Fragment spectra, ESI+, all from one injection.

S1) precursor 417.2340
70.065/266 = C4H8N+
72.081/241 = C4H10N+
74.060/37
84.044/68 = C4H6NO+
84.081/80 = C5H10N+
86.096/999 = C5H12N+
87.100/61
102.055/61 = C4H8NO2+
110.071/126 = C5H8N3+
116.071/55 = C5H10NO2+
120.081/100 = C8H10N+
123.117/40 = C9H15+
126.022/32
126.055/28
129.102/209 = C6H13N2O+
132.102/68 = C6H14NO2+
136.076/50 = C8H10NO+
141.102/29
143.118/117 = C7H15N2O+
155.081/43 = C7H11N2O2+
157.097/73 = C7H13N2O2+
159.092/29
171.113/61 = C8H15N2O2+
173.128/32
183.113/43 = C9H15N2O2+
189.124/41 = C8H17N2O3+
197.129/64 = C10H17N2O2+
200.140/28
201.124/43 = C9H17N2O3+
202.110/28
215.142/51 = C15H19O+
216.123/72 = C10H18NO4+
223.156/36
228.138/31
229.118/44 = C10H17N2O4+
243.133/100 = C11H19N2O4+
Assignment: Likely formula C18H32N4O7 ([M+H]+, ion C18H33N4O7+). (p = 0.94). Observed at 133 s.

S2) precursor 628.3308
70.065/999 = C4H8N+
71.069/42
72.081/158 = C4H10N+
84.044/33
86.096/164 = C5H12N+
102.055/59 = C4H8NO2+
127.087/159 = C6H11N2O+
129.102/37
132.102/79 = C6H14NO2+
136.076/30
141.066/33
141.103/52 = C7H13N2O+
155.082/513 = C7H11N2O2+
156.085/39
159.077/49 = C6H11N2O3+
169.097/55 = C8H13N2O2+
186.124/219 = C8H16N3O2+
187.072/131
187.127/21
197.129/120 = C10H17N2O2+
213.088/21
214.119/51 = C9H16N3O3+
215.140/30
229.154/46 = C11H21N2O3+
243.134/210 = C11H19N2O4+
244.137/24
256.129/86 = C11H18N3O4+
261.144/37
284.123/465 = C12H18N3O5+
285.126/57
302.134/68 = C12H20N3O6+
318.165/42 = C13H24N3O6+
369.214/24
397.208/34
415.219/844 = C18H31N4O7+
416.222/173
Assignment: Likely formula C27H45N7O10 ([M+H]+, ion C27H46N7O10+). Class: Carboxylic acids and derivatives. (p = 0.93). Observed at 130 s.

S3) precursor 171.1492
55.055/39
56.050/67 = C3H6N+
67.054/72 = C5H7+
69.070/92 = C5H9+
70.066/26
72.045/237 = C3H6NO+
72.081/18
75.055/173 = C2H7N2O+
81.070/13
83.086/72 = C6H11+
84.081/12
86.096/999 = C5H12N+
87.056/30
87.100/60
89.071/362 = C3H9N2O+
89.940/13
91.055/28
95.086/37
107.952/27
109.101/181 = C8H13+
111.082/31
119.087/38
122.019/89
125.097/15
125.961/41
126.129/12
128.109/30
130.967/64
132.005/33
137.096/40
143.118/311 = C7H15N2O+
144.123/24
148.977/150
150.014/139
154.123/256 = C9H16NO+
171.149/448 = C9H19N2O+ (precursor)
Assignment: Likely formula C9H18N2O ([M+H]+, ion C9H19N2O+). (p = 0.80). Observed at 136 s.

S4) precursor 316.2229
69.070/24
70.065/53 = C4H8N+
72.081/35
84.044/10
84.081/19
86.096/999 = C5H12N+
87.100/64
110.071/13
114.092/11
120.081/39
129.102/17
132.102/83 = C6H14NO2+
136.076/11
157.134/964 = C8H17N2O+
158.137/100
176.107/18
185.129/303 = C9H17N2O2+
186.132/34
192.139/13
203.139/36
216.138/12
234.149/161 = C14H20NO2+
235.152/33
245.186/18
Assignment: Likely formula C15H29N3O4 ([M+H]+, ion C15H30N3O4+). (p = 0.99). Observed at 137 s.
Candidates for C15H29N3O4 [M+H]+, with the chance of each: 8% Ala-Ile-Ile, CCC(C)C(NC(=O)C(NC(=O)C(C)N)C(C)CC)C(=O)O | 6% Ala-Ile-Leu, CCC(C)C(NC(=O)C(C)N)C(=O)NC(CC(C)C)C(=O)O | 5% Ala-Leu-Ile, CCC(C)C(NC(=O)C(CC(C)C)NC(=O)C(C)N)C(=O)O | 3% Ala-Leu-Leu, CC(C)CC(NC(=O)C(CC(C)C)NC(=O)C(C)N)C(=O)O | 78% none of these

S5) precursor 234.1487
59.050/67 = C3H7O+
69.071/23 = C5H9+
70.065/47 = C4H8N+
72.081/33 = C4H10N+
74.060/35 = C3H8NO+
81.071/18 = C6H9+
84.081/48 = C5H10N+
84.960/30
86.096/136 = C5H12N+
110.071/43
120.081/44 = C8H10N+
128.029/21
129.103/18
136.077/22
137.084/37 = C8H11NO+•
147.070/25
148.076/212 = C9H10NO+
149.081/19
150.091/38 = C9H12NO+
162.093/22
163.101/22
164.107/30 = C10H14NO+
176.107/203 = C11H14NO+
177.111/27
179.109/17
188.107/51 = C12H14NO+
190.123/32 = C12H16NO+
192.102/45 = C11H14NO2+
192.138/243 = C12H18NO+
193.142/36
201.118/20
204.105/21
212.050/41
216.138/243 = C14H18NO+
217.142/47
234.149/999 = C14H20NO2+ (precursor)
Assignment: The ion is C14H20NO2+. (p = 1.00). Observed at 131 s.

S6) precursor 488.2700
70.065/293 = C4H8N+
72.081/227 = C4H10N+
74.060/32
84.044/83 = C4H6NO+
84.081/55 = C5H10N+
86.096/999 = C5H12N+
87.101/44
101.071/60 = C4H9N2O+
102.055/81 = C4H8NO2+
110.071/58 = C5H8N3+
116.071/55 = C5H10NO2+
120.082/63
129.068/51
129.102/77 = C6H13N2O+
130.052/44
132.102/61 = C6H14NO2+
136.076/39
143.118/68 = C7H15N2O+
147.079/38
157.098/37
171.113/54 = C8H15N2O2+
183.113/49 = C9H15N2O2+
187.072/36
187.108/35
197.132/52 = C15H17+
201.123/56 = C9H17N2O3+
215.139/111 = C10H19N2O3+
228.134/52 = C10H18N3O3+
229.118/53 = C10H17N2O4+
243.133/112 = C11H19N2O4+
245.186/46 = C12H25N2O3+
246.145/32
247.114/31
357.176/39
406.234/42
454.256/43
Assignment: Likely formula C21H37N5O8 ([M+H]+, ion C21H38N5O8+). (p = 0.96). Observed at 121 s.

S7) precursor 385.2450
70.065/999 = C4H8N+
71.069/49
72.081/146 = C4H10N+
75.055/15
84.044/19
84.081/24
86.096/298 = C5H12N+
102.055/12
110.072/23
116.071/39
120.081/359 = C8H10N+
121.084/23
127.087/16
129.102/153 = C6H13N2O+
132.102/12
136.076/98 = C8H10NO+
143.118/105 = C7H15N2O+
155.082/20
157.097/23
157.133/16
165.055/58 = C9H9O3+
169.133/25
171.113/21
177.102/270 = C10H13N2O+
178.106/22
182.081/114 = C9H12NO3+
183.149/33
185.129/11
185.165/18
197.129/17
205.097/50 = C11H13N2O2+
215.139/570 = C10H19N2O3+
216.142/71
229.155/656 = C11H21N2O3+
230.158/91
239.102/12
Assignment: Likely formula C18H32N4O5 ([M+H]+, ion C18H33N4O5+). Class: Polypeptides. (p = 0.98). Observed at 131 s.

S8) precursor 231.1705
55.055/47 = C4H7+
56.965/21
60.081/11
69.070/31
70.065/26
72.081/999 = C4H10N+
73.084/55
74.060/21
84.081/27
86.096/771 = C5H12N+
87.100/55
102.055/11
107.049/35
118.086/15
120.081/17
129.102/19
132.102/80 = C6H14NO2+
138.055/18
181.088/16
185.165/32
190.095/14
190.122/11
196.133/27
214.144/36
217.056/19
231.170/57 = C11H23N2O3+ (precursor)
Assignment: The ion is C11H23N2O3+. Class: Carboxylic acids and derivatives. (p = 1.00). Observed at 133 s.

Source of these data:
Sample origin: Mus musculus
MS platform: Q Exactive
Medium: high-fat diet
Material: feces
Genotype: Ldlr knockout
Health: obstructive sleep apnea model
Time: age 12 weeks
Method: RPLC positive mode Q Exactive
Treatment: intermittent hypoxia and hypercapnia
Project: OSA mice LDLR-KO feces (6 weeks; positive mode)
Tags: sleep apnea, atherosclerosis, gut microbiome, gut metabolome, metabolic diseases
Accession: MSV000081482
